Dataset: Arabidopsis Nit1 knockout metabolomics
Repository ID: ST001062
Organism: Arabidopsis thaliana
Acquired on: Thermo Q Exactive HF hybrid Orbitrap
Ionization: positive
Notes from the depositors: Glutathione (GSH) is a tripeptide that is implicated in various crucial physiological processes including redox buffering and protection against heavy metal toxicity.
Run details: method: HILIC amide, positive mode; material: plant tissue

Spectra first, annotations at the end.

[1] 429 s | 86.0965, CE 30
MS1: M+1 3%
strong (>30%): 86.0966 [precursor] 69.0701 [C5H9+ (NH3 lost)]
medium (5-30%): 69.0338 58.0655 [C3H8N+ (C2H4 lost)] 57.0576 56.0499 [C3H6N+ (C2H6 lost)]
[2] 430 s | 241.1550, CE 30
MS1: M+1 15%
strong (>30%): 241.1548 [precursor]
weak (<5%): 196.0964 [C10H14NO3+ (C2H7N lost)] 196.0644 128.1070 [C7H14NO+] 84.0808 [C5H10N+] 70.0652 [C4H8N+] 58.0656 [C3H8N+]
[3] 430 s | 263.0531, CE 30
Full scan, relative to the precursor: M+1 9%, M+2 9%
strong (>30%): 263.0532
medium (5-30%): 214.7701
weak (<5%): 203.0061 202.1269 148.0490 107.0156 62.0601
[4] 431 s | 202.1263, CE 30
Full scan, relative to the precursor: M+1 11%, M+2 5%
strong (>30%): 202.1263 [precursor] 138.1279 [C9H16N+ (CH4OS lost)]
medium (5-30%): 121.1013 [C9H13+ (CH7NOS lost)] 96.0809 [C6H10N+] 93.0701 [C7H9+] 82.0652 [C5H8N+] 79.0544 [C6H7+] 65.0058
weak (<5%): 95.0856 [C7H11+] 81.0701 [C6H9+] 72.0809 67.0545 58.0655
[5] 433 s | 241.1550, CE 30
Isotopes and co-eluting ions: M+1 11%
strong (>30%): 241.1548 [precursor]
weak (<5%): 196.0970 [C10H14NO3+ (C2H7N lost)] 196.0643 128.1072 [C7H14NO+] 93.0700 [C7H9+] 84.0807 [C5H10N+] 58.0655 [C3H8N+]

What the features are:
1 (86.0965): Ion formula C5H12N+; adduct and structure open.
2 (241.1550): Ion formula C12H21N2O3+; adduct and structure open.
Ranked candidates: 0.30 N,N-dimethyl-prolyl-proline, C[N+]1(C)CCCC1C(=O)N1CCCC1C(=O)O as [M]+; 0.03 CN(C)CCC=CC(=O)N1CCCC1C(=O)O as [M+H]+ (in silico); 0.67 something else
3 (263.0531): Unassigned.
4 (202.1263): C10H19NOS, seen as [M+H]+. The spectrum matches 9-methanesulfinylnonanenitrile, CS(=O)CCCCCCCCC#N (MSI level 2).
5 (241.1550): Ion formula C12H21N2O3+; adduct and structure open.
